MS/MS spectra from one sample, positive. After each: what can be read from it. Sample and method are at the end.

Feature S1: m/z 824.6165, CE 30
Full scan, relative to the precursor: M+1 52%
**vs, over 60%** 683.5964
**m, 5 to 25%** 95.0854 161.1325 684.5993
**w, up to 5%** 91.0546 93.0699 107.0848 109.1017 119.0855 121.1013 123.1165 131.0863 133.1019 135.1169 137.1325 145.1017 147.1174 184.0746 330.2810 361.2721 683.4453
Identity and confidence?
PE 42:4, C47H86NO8P, [M+H]+; phosphatidylethanolamine by its class-specific fragments. Sum composition; the individual chains are not resolved. Eluted at 1020 s.
Peak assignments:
- 91.0546 = C7H7+
- 95.0854 = C7H11+
- 109.1017 = C8H13+
- 119.0855 = C9H11+
- 161.1325 = C12H17+
- 683.5964 = C45H79O4+

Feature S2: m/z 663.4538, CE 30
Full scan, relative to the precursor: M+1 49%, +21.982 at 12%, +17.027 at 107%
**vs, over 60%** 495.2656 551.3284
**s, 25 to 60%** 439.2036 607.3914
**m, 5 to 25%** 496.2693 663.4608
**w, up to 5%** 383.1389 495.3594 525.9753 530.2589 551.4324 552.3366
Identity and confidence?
C42H63O4P, seen as [M+H]+. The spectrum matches Tris(2,4-di-tert-butylphenyl)phosphate, CC(C)(C)c1ccc(OP(=O)(Oc2ccc(C(C)(C)C)cc2C(C)(C)C)Oc2ccc(C(C)(C)C)cc2C(C)(C)C)c(C(C)(C)C)c1 (MSI level 2). Class: Organic phosphoric acids and derivatives. Eluted at 1018 s.
Peak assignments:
- 383.1389 = C22H24O4P+
- 439.2036 = C26H32O4P+
- 495.2656 = C30H40O4P+
- 551.3284 = C34H48O4P+
- 607.3914 = C38H56O4P+

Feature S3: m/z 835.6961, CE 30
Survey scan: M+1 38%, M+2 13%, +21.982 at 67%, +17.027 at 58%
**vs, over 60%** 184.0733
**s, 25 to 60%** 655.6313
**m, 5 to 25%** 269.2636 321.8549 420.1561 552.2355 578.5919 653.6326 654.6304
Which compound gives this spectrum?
No confident match or formula. Eluted at 1019 s.

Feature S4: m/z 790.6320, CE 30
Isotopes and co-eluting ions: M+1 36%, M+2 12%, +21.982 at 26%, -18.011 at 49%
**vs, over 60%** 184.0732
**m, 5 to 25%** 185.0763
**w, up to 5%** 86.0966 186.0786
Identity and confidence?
Lipid: PC 36:0 (C44H88NO8P, [M+H]+). Eluted at 1021 s.
Peak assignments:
- 184.0732 = C5H15NO4P+

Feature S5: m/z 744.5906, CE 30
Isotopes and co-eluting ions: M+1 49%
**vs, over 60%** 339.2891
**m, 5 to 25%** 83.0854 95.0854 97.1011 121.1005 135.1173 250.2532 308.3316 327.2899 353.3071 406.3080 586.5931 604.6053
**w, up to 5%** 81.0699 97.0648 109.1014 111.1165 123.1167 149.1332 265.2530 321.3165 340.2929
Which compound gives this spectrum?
Likely formula C42H82NO7P ([M+H]+, ion C42H83NO7P+). Class: Glycerophospholipids. Eluted at 1017 s.
Peak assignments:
- 81.0699 = C6H9+
- 83.0854 = C6H11+
- 95.0854 = C7H11+
- 97.1011 = C7H13+
- 109.1014 = C8H13+
- 121.1005 = C9H13+
- 135.1173 = C10H15+
- 250.2532 = C17H32N+
- 265.2530 = C18H33O+
- 308.3316 = C21H42N+
- 339.2891 = C21H39O3+
- 406.3080 = C21H45NO4P+

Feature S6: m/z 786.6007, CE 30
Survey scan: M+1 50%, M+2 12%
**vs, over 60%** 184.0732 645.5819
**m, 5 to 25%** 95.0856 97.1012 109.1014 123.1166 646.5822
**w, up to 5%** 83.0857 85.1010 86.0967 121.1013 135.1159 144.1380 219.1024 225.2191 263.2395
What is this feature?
Ion formula C44H85NO8P+; adduct and structure open. Class: Glycerophospholipids. Eluted at 1020 s.
Peak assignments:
- 86.0967 = C5H12N+
- 95.0856 = C7H11+
- 97.1012 = C7H13+
- 109.1014 = C8H13+
- 123.1166 = C9H15+
- 184.0732 = C5H15NO4P+
- 645.5819 = C42H77O4+

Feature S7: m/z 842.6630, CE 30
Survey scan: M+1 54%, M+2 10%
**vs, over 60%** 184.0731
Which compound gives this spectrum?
Likely formula C48H92NO8P ([M+H]+, ion C48H93NO8P+). Class: Glycerophospholipids. Eluted at 1021 s.
Peak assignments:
- 184.0731 = C5H15NO4P+

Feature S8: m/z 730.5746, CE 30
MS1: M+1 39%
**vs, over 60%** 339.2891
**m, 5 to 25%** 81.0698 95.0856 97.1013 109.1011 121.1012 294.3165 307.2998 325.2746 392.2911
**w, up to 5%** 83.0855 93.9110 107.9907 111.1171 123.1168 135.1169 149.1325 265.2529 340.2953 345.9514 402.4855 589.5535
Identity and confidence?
Ion formula C41H81NO7P+; adduct and structure open. Class: Glycerophospholipids. Eluted at 1017 s.
Peak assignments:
- 81.0698 = C6H9+
- 95.0856 = C7H11+
- 97.1013 = C7H13+
- 109.1011 = C8H13+
- 121.1012 = C9H13+
- 135.1169 = C10H15+
- 307.2998 = C21H39O+
- 339.2891 = C21H39O3+
- 392.2911 = C20H43NO4P+

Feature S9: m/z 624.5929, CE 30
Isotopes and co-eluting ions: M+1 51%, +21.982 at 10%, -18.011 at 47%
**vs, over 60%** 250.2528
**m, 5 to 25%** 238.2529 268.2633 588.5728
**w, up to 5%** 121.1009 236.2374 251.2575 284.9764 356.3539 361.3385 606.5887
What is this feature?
Ion formula C39H78NO4+; adduct and structure open. Eluted at 1019 s.
Peak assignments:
- 238.2529 = C16H32N+
- 250.2528 = C17H32N+
- 268.2633 = C17H34NO+

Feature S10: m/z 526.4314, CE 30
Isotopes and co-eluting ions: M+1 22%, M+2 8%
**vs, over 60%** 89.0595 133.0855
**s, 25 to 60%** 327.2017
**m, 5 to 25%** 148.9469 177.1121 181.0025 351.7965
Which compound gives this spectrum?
Likely formula C27H56O8 ([M+NH4]+, ion C27H60NO8+). Class: Organooxygen compounds. Eluted at 1018 s.
Structure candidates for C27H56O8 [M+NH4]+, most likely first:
- CCCCCCCCCCCCCOCCOCCOCCOCCOCCOCCOCCO (19%)
- CCCCCCCCCCCC(C)OCCOCCOCCOCCOCCOCCOCCO (in silico) (10%)
- none of these (71%)
Peak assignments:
- 327.2017 = C14H31O8+

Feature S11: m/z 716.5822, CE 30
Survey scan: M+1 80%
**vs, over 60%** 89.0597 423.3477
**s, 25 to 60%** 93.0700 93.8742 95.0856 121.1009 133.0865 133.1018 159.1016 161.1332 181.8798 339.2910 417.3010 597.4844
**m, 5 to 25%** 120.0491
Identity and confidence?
Ion formula C44H78NO6+; adduct and structure open. Class: Glycerolipids. Eluted at 1019 s.
Peak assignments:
- 93.0700 = C7H9+
- 95.0856 = C7H11+
- 121.1009 = C9H13+
- 133.1018 = C10H13+
- 159.1016 = C8H15O3+
- 161.1332 = C12H17+
- 339.2910 = C24H37N+•
- 423.3477 = C29H45NO+•

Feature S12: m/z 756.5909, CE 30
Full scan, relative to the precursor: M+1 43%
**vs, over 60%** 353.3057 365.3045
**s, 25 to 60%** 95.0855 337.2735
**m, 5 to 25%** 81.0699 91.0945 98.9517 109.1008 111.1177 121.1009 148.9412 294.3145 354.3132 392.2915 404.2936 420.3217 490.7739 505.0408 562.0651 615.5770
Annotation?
Likely formula C43H82NO7P ([M+H]+, ion C43H83NO7P+). Class: Glycerophospholipids. Eluted at 1021 s.
Peak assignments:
- 81.0699 = C6H9+
- 95.0855 = C7H11+
- 109.1008 = C8H13+
- 121.1009 = C9H13+
- 294.3145 = C20H40N+
- 337.2735 = C21H37O3+
- 365.3045 = C23H41O3+
- 392.2915 = C20H43NO4P+
- 404.2936 = C28H38NO+
- 420.3217 = C26H44O4+•

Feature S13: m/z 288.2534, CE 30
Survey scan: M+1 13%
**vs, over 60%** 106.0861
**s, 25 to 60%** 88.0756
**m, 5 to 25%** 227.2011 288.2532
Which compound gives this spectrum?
[M+H]+ of C16H33NO3: Lauryl diethanolamide, CCCCCCCCCCCC(=O)N(CCO)CCO, or an isomer much like it. Class: Fatty Acyls. Eluted at 1017 s.
Structure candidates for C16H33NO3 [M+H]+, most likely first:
- Lauryl diethanolamide, CCCCCCCCCCCC(=O)N(CCO)CCO (16%)
- none of these (84%)
Peak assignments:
- 88.0756 = C4H10NO+
- 106.0861 = C4H12NO2+
- 227.2011 = C14H27O2+
- 288.2532 = C16H34NO3+ precursor

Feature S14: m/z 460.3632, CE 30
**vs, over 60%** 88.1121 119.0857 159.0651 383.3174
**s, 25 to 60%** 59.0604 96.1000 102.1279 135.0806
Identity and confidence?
Ion formula C25H50NO6+; adduct and structure open. Eluted at 1016 s.
Peak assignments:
- 119.0857 = C9H11+
- 135.0806 = C9H11O+
- 159.0651 = C7H11O4+

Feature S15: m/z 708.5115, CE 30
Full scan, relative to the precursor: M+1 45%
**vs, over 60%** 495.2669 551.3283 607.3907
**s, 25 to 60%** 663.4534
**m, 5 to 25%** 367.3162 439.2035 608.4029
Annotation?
Unassigned. Eluted at 1021 s.

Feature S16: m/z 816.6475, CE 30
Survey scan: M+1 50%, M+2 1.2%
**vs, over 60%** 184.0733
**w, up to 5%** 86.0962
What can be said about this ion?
Likely formula C46H90NO8P ([M+H]+, ion C46H91NO8P+). Class: Glycerophospholipids. Eluted at 1016 s.
Peak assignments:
- 184.0733 = C5H15NO4P+

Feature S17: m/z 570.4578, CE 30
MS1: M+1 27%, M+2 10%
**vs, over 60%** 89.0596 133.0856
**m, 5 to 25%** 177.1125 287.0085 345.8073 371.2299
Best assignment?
Likely formula C29H60O9 ([M+NH4]+, ion C29H64NO9+). Class: Organooxygen compounds. Eluted at 1019 s.
Structure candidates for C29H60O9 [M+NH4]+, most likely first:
- CCCCCCCCCCCC(C)OCCOCCOCCOCCOCCOCCOCCOCCO (26%)
- CCCCCCCCCCCCCOCCOCCOCCOCCOCCOCCOCCOCCO (14%)
- CCCCCCCCCCC(CC)OCCOCCOCCOCCOCCOCCOCCOCCO (in silico) (4%)
- CCCCCCC(CCCCCC)OCCOCCOCCOCCOCCOCCOCCOCCO (in silico) (3%)
- none of these (53%)
Peak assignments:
- 89.0596 = C4H9O2+
- 133.0856 = C6H13O3+
- 177.1125 = C8H17O4+

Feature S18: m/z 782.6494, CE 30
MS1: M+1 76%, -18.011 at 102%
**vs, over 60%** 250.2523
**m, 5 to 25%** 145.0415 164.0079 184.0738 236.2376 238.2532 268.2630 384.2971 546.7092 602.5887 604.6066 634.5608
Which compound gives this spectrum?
Likely formula C46H87NO8 ([M+H]+, ion C46H88NO8+). Eluted at 1015 s.
Peak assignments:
- 236.2376 = C16H30N+
- 238.2532 = C16H32N+
- 250.2523 = C17H32N+
- 268.2630 = C17H34NO+
- 634.5608 = C36H76NO7+

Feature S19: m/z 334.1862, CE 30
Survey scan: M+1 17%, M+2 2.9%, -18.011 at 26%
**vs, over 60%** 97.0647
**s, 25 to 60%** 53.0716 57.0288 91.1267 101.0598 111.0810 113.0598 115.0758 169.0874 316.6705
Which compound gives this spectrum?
Ion formula C15H28NO7+; adduct and structure open. Eluted at 1017 s.
Peak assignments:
- 97.0647 = C6H9O+
- 101.0598 = C5H9O2+
- 111.0810 = C7H11O+
- 113.0598 = C6H9O2+
- 115.0758 = C6H11O2+
- 169.0874 = C12H11N+•

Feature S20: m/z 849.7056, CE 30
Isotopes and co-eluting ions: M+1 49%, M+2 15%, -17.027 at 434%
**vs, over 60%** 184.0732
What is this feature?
Ion formula C47H98N2O8P+; adduct and structure open. Eluted at 1018 s.
Peak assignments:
- 184.0732 = C5H15NO4P+

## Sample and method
Organism or sample type: Caenorhabditis elegans
Instrument: Thermo Orbitrap ID-X Tribrid
This injection: time: day 1 adult; genotype: wild type; medium: NGM plates with OP50, 51 mM NaCl; method: positive mode lipidomics, C18; material: whole worms (day 1 adults); sample source: C.Elegans tissue
Data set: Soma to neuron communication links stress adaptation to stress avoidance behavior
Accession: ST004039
